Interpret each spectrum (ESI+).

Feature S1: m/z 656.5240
267.2109:8[C20H27+] 285.2191:9 309.0428:5 335.2561:24[C21H35O3+] 337.2719:76[C21H37O3+] 359.2577:12[C23H35O3+] 591.3742:5 621.4904:22[C41H65O4+] 639.4949:48[C41H67O5+] 656.5226:100[C41H70NO5+ (precursor)]
Call: Lipid: DG 18:2_20:5 (C41H66O5, [M+NH4]+). Retention 6.9 min.

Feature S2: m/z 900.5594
623.4984:100 883.5375:10[C47H80O13P+] 900.5553:16[C47H83NO13P+ (precursor)]
Call: C47H83NO13P+; most likely C47H79O13P as [M+NH4]+. No structure assigned. Likely class: Glycerophospholipids. Retention 5.2 min.

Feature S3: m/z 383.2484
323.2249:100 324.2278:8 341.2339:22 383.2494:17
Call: Unknown. Retention 3.3 min.

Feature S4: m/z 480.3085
308.2950:4[C20H38NO+] 339.2894:52[C21H39O3+] 419.2553:3[C21H40O6P+] 462.2984:15[C23H45NO6P+] 480.3092:100[C23H47NO7P+ (precursor)]
Call: [M+H]+ of LPE 18:1, C23H46NO7P (rule-based lipid annotation). Double-bond position and branching are not determined. Retention 1.9 min.

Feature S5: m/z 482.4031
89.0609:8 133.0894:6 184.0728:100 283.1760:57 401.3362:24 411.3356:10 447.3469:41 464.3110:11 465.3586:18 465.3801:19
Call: No annotation. Retention 1.2 min.

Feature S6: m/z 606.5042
259.2068:8[C18H27O+] 285.2420:69[C17H33O3+] 287.2354:14[C20H31O+] 311.2569:14[C19H35O3+] 313.2724:34[C19H37O3+] 339.2893:23[C21H39O3+] 361.2707:12 571.4722:100[C37H63O4+] 589.4819:67[C37H65O5+] 606.5102:80[C37H68NO5+ (precursor)]
Call: Level 3: DG 34:4 | C37H64O5 | [M+NH4]+. Retention 7.1 min.

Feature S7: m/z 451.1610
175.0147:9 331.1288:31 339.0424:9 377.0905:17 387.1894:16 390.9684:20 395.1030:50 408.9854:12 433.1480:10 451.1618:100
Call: Not annotated. Retention 0.9 min.

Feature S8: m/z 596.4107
137.0595:22[C8H9O2+] 279.2391:7 403.3573:79[C27H47O2+] 525.4766:4 543.3733:23[C29H53NO8+•] 543.4750:24 561.4821:48 578.4841:5 579.4977:9 596.4175:100[C33H58NO8+ (precursor)]
Call: Ion formula C33H58NO8+; adduct and structure open. Retention 2.9 min.

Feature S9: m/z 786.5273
184.0744:100[C12H10NO+] 185.0763:18 186.0786:21 207.9980:12[C3H8NNaO6P+] 579.5321:38 623.4954:10 699.4885:8 727.4788:7 732.5392:13 733.5630:8
Call: Ion formula C40H78NNaO10P+; adduct and structure open. Another ion of the same compound would help confirm this. Retention 6.3 min.

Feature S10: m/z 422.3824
89.0603:9 133.0853:5 151.0960:20[C6H15O4+] 319.2837:100[C18H39O4+] 405.3564:37[C23H49O5+] 422.3813:28[C23H52NO5+ (precursor)]
Call: C23H52NO5+; most likely C23H48O5 as [M+NH4]+. No structure assigned. Retention 2.9 min.

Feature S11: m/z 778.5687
184.0731:2[C5H15NO4P+] 361.2737:6[C23H37O3+] 387.2893:26[C25H39O3+] 392.2905:10[C20H43NO4P+] 418.3073:5[C22H45NO4P+] 510.2921:2 579.5386:2 637.5529:15 720.5859:9 778.5721:100[C45H81NO7P+ (precursor)]
Call: Ion formula C45H81NO7P+; adduct and structure open. Retention 7.5 min.

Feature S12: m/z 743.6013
184.0729:35[C5H15NO4P+] 600.5040:3 601.5076:3 602.5112:12 743.5965:100
Call: sphingomyelin; SM 37:2;O2; C42H83N2O6P; [M+H]+. Retention 6.5 min.

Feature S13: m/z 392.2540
57.0726:5 149.0239:3[C8H5O3+] 207.1115:9[C11H15N2O2+] 224.1392:8[C11H18N3O2+] 290.1849:2[C16H24N3O2+] 308.1973:48[C16H26N3O3+] 332.0476:5 333.2109:2 374.2439:35[C21H32N3O3+] 392.2537:100[C21H34N3O4+ (precursor)]
Call: C21H34N3O4+; most likely C21H33N3O4 as [M+H]+. No structure assigned. Retention 0.8 min.
Structure candidates for C21H33N3O4 [M+H]+, most likely first: CC(C)(C)C(=O)Nc1cc(NC(=O)C(C)(C)C)c(O)c(NC(=O)C(C)(C)C)c1 (in silico) (12%); other (88%)

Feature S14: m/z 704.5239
125.0001:4[C2H6O4P+] 184.0734:100[C5H15NO4P+] 185.0763:33 686.5648:7 702.3107:4
Call: phosphatidylcholine; PC 30:1; C38H74NO8P; [M+H]+. Only the total of carbons and double bonds is known. Retention 5.9 min.

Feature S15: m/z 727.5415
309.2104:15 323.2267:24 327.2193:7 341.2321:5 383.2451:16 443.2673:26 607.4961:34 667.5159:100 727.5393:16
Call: Not annotated. Retention 3.3 min.

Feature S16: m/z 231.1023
141.0695:10[C11H9+] 152.0615:8 153.0694:14[C12H9+] 154.0772:9 155.0852:6[C12H11+] 158.0717:5 169.0644:8[C12H9O+] 170.0725:30[C12H10O+•] 185.0961:100[C13H13O+] 231.1017:21[C14H15O3+ (precursor)]
Call: C14H15O3+; most likely C14H14O3 as [M+H]+. No structure assigned. Retention 0.4 min.

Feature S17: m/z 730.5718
184.0743:2[C5H15NO4P+] 294.3138:2[C20H40N+] 307.2998:2[C21H39O+] 339.2892:40[C21H39O3+] 392.2914:19[C20H43NO4P+] 462.2954:3[C23H45NO6P+] 589.5565:13[C39H73O3+] 730.5697:100[C41H81NO7P+ (precursor)]
Call: Ion formula C41H81NO7P+; adduct and structure open. Likely class: Glycerophospholipids. Retention 7.8 min.

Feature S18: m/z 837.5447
184.0727:15[C9H12O4+•] 569.4529:15[C30H66O7P+] 577.5178:98[C37H69O4+] 652.5325:7 693.4387:9 752.5159:100 755.5211:5[C42H76O9P+] 778.5374:11 779.5433:74[C41H80O11P+] 793.5255:6[C41H78O12P+]
Call: C43H82O13P+; most likely C43H81O13P as [M+H]+. No structure assigned. Retention 5.7 min.

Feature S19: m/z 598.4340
405.3719:100[C27H49O2+] 429.3755:6 470.3710:4 471.3798:4 545.3884:14 581.4019:9[C33H57O8+] 598.4286:29[C33H60NO8+ (precursor)]
Call: C33H60NO8+; most likely C33H56O8 as [M+NH4]+. No structure assigned. Retention 3.9 min.
Structure candidates for C33H56O8 [M+NH4]+, most likely first: CCCCCCCCCCCCCCCCCCCCCc1cc(O)cc(OC2OC(C(=O)O)C(O)C(O)C2O)c1 (in silico) (21%); other (79%)

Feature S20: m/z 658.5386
269.2275:6[C20H29+] 285.2224:5[C20H29O+] 287.2378:10[C20H31O+] 337.2732:72[C21H37O3+] 339.2882:35[C21H39O3+] 359.2586:6[C23H35O3+] 361.2735:12[C23H37O3+] 623.5012:36[C41H67O4+] 641.5124:48[C41H69O5+] 658.5361:100[C41H72NO5+ (precursor)]
Call: Lipid: DG 38:6 (C41H68O5, [M+NH4]+). Retention 7.3 min.

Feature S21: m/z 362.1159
120.0815:4[C8H10N+] 136.0770:4 149.0721:9 150.0909:17[C9H12NO+ (piece *Cc1ncc(C)c(OC)c1C)] 166.0856:4[C9H12NO2+] 168.1016:7[C9H14NO2+] 195.0208:7 214.0546:6[C12H10N2S+•] 298.1551:13[C17H20N3O2+] 362.1152:100[C17H20N3O4S+ (precursor)]
Call: C17H19N3O4S, seen as [M+H]+; assigned to Omeprazole sulfone, COc1ccc2nc(S(=O)(=O)Cc3ncc(C)c(OC)c3C)[nH]c2c1. Retention 0.5 min.
Structure candidates for C17H19N3O4S [M+H]+, most likely first: Omeprazole sulfone, COc1ccc2nc(S(=O)(=O)Cc3ncc(C)c(OC)c3C)[nH]c2c1 (94%); other (6%)

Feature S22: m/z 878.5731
601.5158:100[C39H69O4+] 861.5408:14 878.5704:11[C45H85NO13P+ (precursor)]
Call: C45H85NO13P+; most likely C45H81O13P as [M+NH4]+. No structure assigned. Retention 5.4 min.

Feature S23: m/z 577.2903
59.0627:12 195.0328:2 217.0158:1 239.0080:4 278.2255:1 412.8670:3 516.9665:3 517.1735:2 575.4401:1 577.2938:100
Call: No confident match or formula. Retention 1.2 min.

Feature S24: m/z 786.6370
86.0977:4 124.9999:10[C2H6O4P+] 184.0729:100[C5H15NO4P+] 184.8497:4 184.9629:7 185.0689:5 524.3687:7[C26H55NO7P+] 603.5301:4 784.0766:24
Call: Ion formula probably C45H89NO7P+. Another ion of the same compound would help confirm this. Retention 7.0 min.

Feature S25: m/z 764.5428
184.0739:7 579.5325:100[C37H71O4+] 623.5025:18[C34H72O7P+] 764.5429:43[C40H79NO10P+ (precursor)]
Call: Fragments are those of a phosphatidylserine. Mass fits PS 34:0, C40H78NO10P, as [M+H]+. Retention 6.3 min.

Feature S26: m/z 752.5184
146.9829:2 547.4714:4 569.4522:14 693.4431:18[C37H67NaO8P+] 752.5182:100[C40H76NNaO8P+ (precursor)]
Call: C40H76NNaO8P+; most likely C40H76NO8P as [M+Na]+. No structure assigned. Retention 5.8 min.

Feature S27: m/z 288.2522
70.0652:5[C4H8N+] 88.0759:20[C4H10NO+] 106.0859:32[C4H12NO2+] 135.1140:4 209.1900:4[C14H25O+] 226.2169:6[C14H28NO+] 227.2003:32[C14H27O2+] 270.2399:10 271.2297:4 288.2525:100[C16H34NO3+ (precursor)]
Call: Ion formula C16H34NO3+; adduct and structure open. Retention 1.0 min.

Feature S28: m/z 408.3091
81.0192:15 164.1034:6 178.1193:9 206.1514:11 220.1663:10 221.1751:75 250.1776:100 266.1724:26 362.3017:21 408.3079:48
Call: No annotation. Retention 3.4 min.

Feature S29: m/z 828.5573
184.0725:9 551.5011:100[C35H67O4+] 811.5295:12[C41H80O13P+] 828.5470:73
Call: [M+NH4]+ of PI 32:0, C41H79O13P (rule-based lipid annotation). Retention 5.6 min.

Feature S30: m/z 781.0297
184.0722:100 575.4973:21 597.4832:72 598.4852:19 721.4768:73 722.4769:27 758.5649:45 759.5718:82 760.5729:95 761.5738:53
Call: No confident match or formula. Retention 6.4 min.

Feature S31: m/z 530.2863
103.0410:5 131.0882:3 203.1782:4[C15H23+] 269.2273:5[C20H29+] 317.2653:6 343.1801:5 389.2662:61[C24H37O4+] 471.2438:3 495.3960:4 530.2865:100[C26H45NO8P+ (precursor)]
Call: Ion formula C26H45NO8P+; adduct and structure open. Retention 1.5 min.

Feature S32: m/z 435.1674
117.0096:9 147.0206:7[C5H8O3P+] 159.0181:5 165.0319:16[C5H10O4P+] 183.0417:24 229.0028:54[C5H11O6P2+] 379.1082:13[C15H25O7P2+] 417.1559:3 435.1687:100[C19H33O7P2+ (precursor)]
Call: C19H33O7P2+; most likely C19H32O7P2 as [M+H]+. No structure assigned. Likely class: Benzene and substituted derivatives. Retention 2.0 min.
Structure candidates for C19H32O7P2 [M+H]+, most likely first: CC(C)(C)c1ccc(OP2OCC(CO)(COP(O)O)CO2)c(C(C)(C)C)c1 (in silico) (20%); other (80%)

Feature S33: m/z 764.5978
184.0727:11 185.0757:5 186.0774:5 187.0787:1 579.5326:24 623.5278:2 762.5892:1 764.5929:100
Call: Unknown. Retention 6.9 min.

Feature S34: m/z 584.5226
285.2422:25[C17H33O3+] 311.2583:22[C19H35O3+] 313.2742:24[C19H37O3+] 339.2901:25[C21H39O3+] 549.4871:100[C35H65O4+] 567.4980:7[C35H67O5+] 584.5233:33[C35H70NO5+ (precursor)]
Call: [M+NH4]+ of DG 32:1, C35H66O5 (rule-based lipid annotation). Retention 7.5 min.

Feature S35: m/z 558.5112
285.2430:28[C17H33O3+] 313.2739:33[C19H37O3+] 523.4707:100[C33H63O4+] 541.4785:5 558.5150:13[C33H68NO5+ (precursor)]
Call: Ion formula probably C33H68NO5+. Retention 7.4 min.

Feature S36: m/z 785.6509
125.0006:4[C2H6O4P+] 184.0733:63[C5H15NO4P+] 767.6382:10[C45H88N2O5P+] 783.1243:6 785.6461:100[C45H90N2O6P+ (precursor)]
Call: Fragments are those of a sphingomyelin. Mass fits SM 40:2;O2, C45H89N2O6P, as [M+H]+. Retention 7.4 min.

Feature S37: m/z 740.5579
184.0739:23[C5H15NO4P+] 599.5010:100[C39H67O4+]
Call: Ion formula C42H79NO7P+; adduct and structure open. Retention 6.2 min.

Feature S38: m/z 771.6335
184.0728:30[C5H15NO4P+] 630.5479:13 771.6245:100
Call: [M+H]+ of SM 39:2;O2, C44H87N2O6P (rule-based lipid annotation). Retention 7.2 min.

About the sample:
Source: Homo sapiens
Sample: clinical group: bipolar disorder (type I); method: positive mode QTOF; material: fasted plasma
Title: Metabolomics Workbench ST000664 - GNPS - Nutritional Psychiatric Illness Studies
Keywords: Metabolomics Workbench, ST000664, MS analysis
